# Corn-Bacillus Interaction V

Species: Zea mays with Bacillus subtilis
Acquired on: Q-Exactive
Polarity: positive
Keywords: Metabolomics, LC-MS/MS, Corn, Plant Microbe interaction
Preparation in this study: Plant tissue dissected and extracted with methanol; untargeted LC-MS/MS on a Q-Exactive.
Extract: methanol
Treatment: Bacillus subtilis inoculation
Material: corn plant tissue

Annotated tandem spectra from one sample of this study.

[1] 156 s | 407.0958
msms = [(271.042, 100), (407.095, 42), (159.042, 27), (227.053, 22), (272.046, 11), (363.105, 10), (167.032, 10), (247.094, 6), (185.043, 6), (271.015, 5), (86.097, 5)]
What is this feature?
C17H20NaO10+; most likely C17H20O10 as [M+Na]+. No structure assigned. Class: Organooxygen compounds.
Peak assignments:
159.042 = C8H8NaO2+
167.032 = C6H8NaO4+
185.043 = C6H10NaO5+
227.053 = C8H12NaO6+
247.094 = C12H16NaO4+
271.042 = C9H12NaO8+
363.105 = C16H20NaO8+ loss of CO2
407.095 = C17H20NaO10+ precursor

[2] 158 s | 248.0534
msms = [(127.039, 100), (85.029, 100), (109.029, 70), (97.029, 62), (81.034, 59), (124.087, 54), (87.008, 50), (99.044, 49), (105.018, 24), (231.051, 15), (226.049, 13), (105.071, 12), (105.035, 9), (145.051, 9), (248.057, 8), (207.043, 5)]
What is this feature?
C10H11NNaO5+; most likely C10H11NO5 as [M+Na]+. No structure assigned. Another ion of the same compound would help confirm this.
Peak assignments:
81.034 = C5H5O+
85.029 = C4H5O2+
87.008 = C3H3O3+
97.029 = C5H5O2+
99.044 = C5H7O2+
105.018 = C3H5O4+
109.029 = C6H5O2+
127.039 = C6H7O3+
231.051 = C10H10NNaO4+•

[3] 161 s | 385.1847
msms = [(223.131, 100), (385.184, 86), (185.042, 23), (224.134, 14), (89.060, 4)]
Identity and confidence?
C17H30NaO8+; most likely C17H30O8 as [M+Na]+. No structure assigned. Class: Fatty Acyls.
Peak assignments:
89.060 = C4H9O2+
185.042 = C6H10NaO5+
223.131 = C11H20NaO3+
385.184 = C17H30NaO8+ precursor

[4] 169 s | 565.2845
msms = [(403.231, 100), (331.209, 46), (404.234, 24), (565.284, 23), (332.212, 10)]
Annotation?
Not annotated.

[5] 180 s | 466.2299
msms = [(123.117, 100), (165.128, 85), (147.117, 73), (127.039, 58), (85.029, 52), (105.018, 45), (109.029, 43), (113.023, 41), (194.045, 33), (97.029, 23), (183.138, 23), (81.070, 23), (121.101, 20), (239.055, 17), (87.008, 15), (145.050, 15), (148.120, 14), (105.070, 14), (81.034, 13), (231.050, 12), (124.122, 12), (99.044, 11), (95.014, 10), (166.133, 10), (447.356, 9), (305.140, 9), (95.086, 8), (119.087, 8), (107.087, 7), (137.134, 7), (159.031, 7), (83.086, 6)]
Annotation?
The ion is C20H36NO11+.
Peak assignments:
81.034 = C5H5O+
81.070 = C6H9+
83.086 = C6H11+
85.029 = C4H5O2+
87.008 = C3H3O3+
95.014 = C5H3O2+
95.086 = C7H11+
97.029 = C5H5O2+
99.044 = C5H7O2+
105.018 = C3H5O4+
105.070 = C8H9+
109.029 = C6H5O2+
113.023 = C5H5O3+
121.101 = C9H13+
123.117 = C9H15+
127.039 = C6H7O3+
145.050 = C6H9O4+
147.117 = C11H15+
165.128 = C11H17O+
183.138 = C11H19O2+
194.045 = C9H8NO4+
231.050 = C9H11O7+
239.055 = C11H11O6+
305.140 = C17H21O5+

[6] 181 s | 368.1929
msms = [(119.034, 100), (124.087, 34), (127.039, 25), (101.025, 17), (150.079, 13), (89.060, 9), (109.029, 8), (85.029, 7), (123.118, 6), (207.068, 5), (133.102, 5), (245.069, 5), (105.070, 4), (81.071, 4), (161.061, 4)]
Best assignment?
C15H30NO9+; most likely C15H26O9 as [M+NH4]+. No structure assigned.
Peak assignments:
81.071 = C6H9+
85.029 = C4H5O2+
89.060 = C4H9O2+
105.070 = C8H9+
109.029 = C6H5O2+
119.034 = C4H7O4+
123.118 = C9H15+
127.039 = C6H7O3+

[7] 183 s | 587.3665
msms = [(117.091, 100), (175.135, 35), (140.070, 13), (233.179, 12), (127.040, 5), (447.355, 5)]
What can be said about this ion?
Unassigned.

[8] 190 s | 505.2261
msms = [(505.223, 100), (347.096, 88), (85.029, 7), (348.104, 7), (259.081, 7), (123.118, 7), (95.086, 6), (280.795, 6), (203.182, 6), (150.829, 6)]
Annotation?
C21H38NaO12+; most likely C21H38O12 as [M+Na]+. No structure assigned.
Peak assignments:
85.029 = C4H5O2+
95.086 = C7H11+
259.081 = C11H15O7+
347.096 = C12H20NaO10+
505.223 = C21H38NaO12+ precursor

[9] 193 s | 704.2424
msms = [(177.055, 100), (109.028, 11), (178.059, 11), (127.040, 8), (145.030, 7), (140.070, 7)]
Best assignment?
C30H42NO18+; most likely C30H38O18 as [M+NH4]+. No structure assigned. Class: Carboxylic acids and derivatives.
Possible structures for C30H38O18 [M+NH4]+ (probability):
COc1cc(C=CC(=O)OCC2OC(COC(C)=O)(OC3OC(COC(C)=O)C(OC(C)=O)C(O)C3OC(C)=O)C(O)C2O)ccc1O 0.08
COc1cc(C=CC(=O)OC2C(O)C(CO)OC2(COC(C)=O)OC2OC(COC(C)=O)C(O)C(OC(C)=O)C2OC(C)=O)ccc1O 0.06
COc1cc(C=CC(=O)OC2C(O)C(CO)OC2(COC(C)=O)OC2OC(COC(C)=O)C(OC(C)=O)C(OC(C)=O)C2O)ccc1O (in silico) 0.04
something else 0.82
Peak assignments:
109.028 = C6H5O2+
127.040 = C6H7O3+
177.055 = C10H9O3+

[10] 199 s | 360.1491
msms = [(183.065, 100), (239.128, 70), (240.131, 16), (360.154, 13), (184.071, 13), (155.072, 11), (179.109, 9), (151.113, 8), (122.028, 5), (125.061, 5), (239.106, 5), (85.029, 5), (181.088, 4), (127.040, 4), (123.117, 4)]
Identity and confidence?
Unassigned.

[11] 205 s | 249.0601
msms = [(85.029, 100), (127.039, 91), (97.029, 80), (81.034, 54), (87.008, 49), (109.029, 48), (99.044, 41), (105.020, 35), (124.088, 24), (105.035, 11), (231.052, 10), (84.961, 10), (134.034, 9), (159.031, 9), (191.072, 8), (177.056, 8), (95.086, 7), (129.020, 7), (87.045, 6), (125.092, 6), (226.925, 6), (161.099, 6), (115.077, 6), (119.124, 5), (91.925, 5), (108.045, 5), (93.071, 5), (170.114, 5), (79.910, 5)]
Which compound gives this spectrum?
The ion is C9H13O8+.
Possible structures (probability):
O=C(O)CC(=O)OCC1OC(O)C(O)C(O)C1O as [M+H-H2O]+ 0.16
O=C1CC(=O)OC2C(O)C(O)OC(CO1)C2O as [M+H]+ 0.03
something else 0.81
Peak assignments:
81.034 = C5H5O+
85.029 = C4H5O2+
87.008 = C3H3O3+
87.045 = C4H7O2+
93.071 = C7H9+
97.029 = C5H5O2+
99.044 = C5H7O2+
109.029 = C6H5O2+
127.039 = C6H7O3+

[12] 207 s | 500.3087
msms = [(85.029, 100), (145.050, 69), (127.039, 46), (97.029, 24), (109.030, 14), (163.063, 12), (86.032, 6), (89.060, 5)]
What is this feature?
C22H46NO11+; most likely C22H42O11 as [M+NH4]+. No structure assigned. Class: Fatty Acyls.
Possible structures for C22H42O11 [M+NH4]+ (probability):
decyl beta-maltopyranoside, CCCCCCCCCCOC1OC(CO)C(OC2OC(CO)C(O)C(O)C2O)C(O)C1O 0.10
CCCCCCCCCCOC1OC(CO)C(O)C(O)C1OC1OC(CO)C(O)C(O)C1O 0.07
something else 0.83
Peak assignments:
85.029 = C4H5O2+
89.060 = C4H9O2+
97.029 = C5H5O2+
127.039 = C6H7O3+
145.050 = C6H9O4+
163.063 = C9H9NO2+•

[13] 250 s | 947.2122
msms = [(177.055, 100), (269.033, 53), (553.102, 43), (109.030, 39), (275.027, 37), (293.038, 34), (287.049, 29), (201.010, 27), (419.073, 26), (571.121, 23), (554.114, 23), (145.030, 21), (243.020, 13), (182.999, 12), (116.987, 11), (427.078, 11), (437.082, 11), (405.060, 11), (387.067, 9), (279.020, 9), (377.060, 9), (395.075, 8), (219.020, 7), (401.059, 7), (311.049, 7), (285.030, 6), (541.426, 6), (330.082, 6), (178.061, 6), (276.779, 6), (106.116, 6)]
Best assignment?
Unknown.

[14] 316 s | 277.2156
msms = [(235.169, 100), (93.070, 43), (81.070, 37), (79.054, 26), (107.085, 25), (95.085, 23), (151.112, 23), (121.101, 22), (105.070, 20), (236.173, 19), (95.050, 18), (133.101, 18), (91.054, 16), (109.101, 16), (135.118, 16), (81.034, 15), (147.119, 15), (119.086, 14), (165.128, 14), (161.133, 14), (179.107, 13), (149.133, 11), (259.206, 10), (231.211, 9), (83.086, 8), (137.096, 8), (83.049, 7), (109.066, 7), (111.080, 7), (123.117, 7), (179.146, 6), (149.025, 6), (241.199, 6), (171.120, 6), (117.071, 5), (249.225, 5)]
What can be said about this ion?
Level 3: C18H28O2 | [M+H]+ | FA 18:4 or isomer. Class: fatty acid.
Peak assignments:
79.054 = C6H7+
81.070 = C6H9+
83.086 = C6H11+
91.054 = C7H7+
93.070 = C7H9+
95.085 = C7H11+
105.070 = C8H9+
107.085 = C8H11+
109.101 = C8H13+
111.080 = C7H11O+
119.086 = C9H11+
121.101 = C9H13+
123.117 = C9H15+
133.101 = C10H13+
149.133 = C11H17+
151.112 = C10H15O+
161.133 = C12H17+
179.107 = C11H15O2+ loss of C7H14
231.211 = C17H27+ loss of CH2O2
235.169 = C15H23O2+ loss of C3H6
259.206 = C18H27O+ loss of H2O

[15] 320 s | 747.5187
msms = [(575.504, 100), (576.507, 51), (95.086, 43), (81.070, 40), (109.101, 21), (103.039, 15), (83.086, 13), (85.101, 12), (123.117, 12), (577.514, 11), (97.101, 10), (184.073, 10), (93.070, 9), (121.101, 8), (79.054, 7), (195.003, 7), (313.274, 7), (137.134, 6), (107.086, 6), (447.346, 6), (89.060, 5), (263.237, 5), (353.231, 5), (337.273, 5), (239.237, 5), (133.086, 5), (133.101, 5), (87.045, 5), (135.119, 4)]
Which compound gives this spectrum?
C40H76O10P+; most likely C40H75O10P as [M+H]+. No structure assigned. Class: Glycerophospholipids.
Peak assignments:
79.054 = C6H7+
81.070 = C6H9+
83.086 = C6H11+
85.101 = C6H13+
87.045 = C4H7O2+
93.070 = C7H9+
95.086 = C7H11+
97.101 = C7H13+
103.039 = C4H7O3+
107.086 = C8H11+
109.101 = C8H13+
121.101 = C9H13+
123.117 = C9H15+
133.101 = C10H13+
184.073 = C9H12O4+•
239.237 = C16H31O+
263.237 = C18H31O+
313.274 = C19H37O3+
337.273 = C21H37O3+
353.231 = C20H33O5+
447.346 = C28H47O4+
575.504 = C37H67O4+

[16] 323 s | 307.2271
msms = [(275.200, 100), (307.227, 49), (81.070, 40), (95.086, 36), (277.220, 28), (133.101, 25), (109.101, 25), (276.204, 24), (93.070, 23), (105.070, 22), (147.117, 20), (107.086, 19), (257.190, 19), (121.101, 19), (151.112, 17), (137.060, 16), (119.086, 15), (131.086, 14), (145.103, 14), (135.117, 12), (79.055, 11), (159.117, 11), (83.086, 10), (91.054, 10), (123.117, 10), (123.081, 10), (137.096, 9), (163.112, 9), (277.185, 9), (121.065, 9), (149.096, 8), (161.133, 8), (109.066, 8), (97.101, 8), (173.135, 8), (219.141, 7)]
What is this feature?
Level 3: related to the [M+H]+ ion of 8-[3-oxo-2-[(E)-pent-2-enyl]cyclopenten-1-yl]octanoic acid, CCC=CCC1=C(CCCCCCCC(=O)O)CCC1=O, with +CH2 (+14.0157 Da). So [M+H]+ of C19H30O3. Probably one more CH2 (methylated form or homolog); the site is not known. Treat the relationship as a lead only.
Peak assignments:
79.055 = C6H7+
81.070 = C6H9+
91.054 = C7H7+
93.070 = C7H9+
95.086 = C7H11+
105.070 = C8H9+
107.086 = C8H11+
109.101 = C8H13+
119.086 = C9H11+
121.065 = C8H9O+
121.101 = C9H13+
123.081 = C8H11O+
123.117 = C9H15+
131.086 = C10H11+
133.101 = C10H13+
135.117 = C10H15+
137.096 = C9H13O+
147.117 = C11H15+
149.096 = C10H13O+
151.112 = C10H15O+
159.117 = C12H15+
161.133 = C12H17+
163.112 = C11H15O+
257.190 = C18H25O+ loss of CH6O2
275.200 = C18H27O2+ loss of CH4O
307.227 = C19H31O3+ precursor

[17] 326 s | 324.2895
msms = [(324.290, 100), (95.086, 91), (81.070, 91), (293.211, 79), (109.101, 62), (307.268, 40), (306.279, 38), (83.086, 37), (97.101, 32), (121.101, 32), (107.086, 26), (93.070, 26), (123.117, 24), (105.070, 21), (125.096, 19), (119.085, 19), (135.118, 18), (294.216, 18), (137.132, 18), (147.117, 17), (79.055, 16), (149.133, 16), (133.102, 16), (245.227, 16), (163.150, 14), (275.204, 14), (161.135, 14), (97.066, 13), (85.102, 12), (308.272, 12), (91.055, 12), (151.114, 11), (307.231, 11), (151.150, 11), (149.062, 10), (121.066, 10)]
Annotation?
The ion is C20H38NO2+. May be an in-source fragment.
Peak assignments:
79.055 = C6H7+
81.070 = C6H9+
83.086 = C6H11+
85.102 = C6H13+
91.055 = C7H7+
93.070 = C7H9+
95.086 = C7H11+
97.066 = C6H9O+
97.101 = C7H13+
105.070 = C8H9+
107.086 = C8H11+
109.101 = C8H13+
119.085 = C9H11+
121.101 = C9H13+
123.117 = C9H15+
125.096 = C8H13O+
133.102 = C10H13+
137.132 = C10H17+
147.117 = C11H15+
149.133 = C11H17+
245.227 = C18H29+ loss of C2H9NO2
306.279 = C20H36NO+ loss of H2O
324.290 = C20H38NO2+ precursor

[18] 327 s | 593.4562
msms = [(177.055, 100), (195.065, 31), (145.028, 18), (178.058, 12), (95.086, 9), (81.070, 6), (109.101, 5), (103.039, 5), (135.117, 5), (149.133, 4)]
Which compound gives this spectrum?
The ion is C39H61O4+. Class: Steroids and steroid derivatives.
Peak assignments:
81.070 = C6H9+
95.086 = C7H11+
103.039 = C4H7O3+
109.101 = C8H13+
135.117 = C10H15+
145.028 = C9H5O2+
149.133 = C11H17+
177.055 = C10H9O3+
195.065 = C10H11O4+
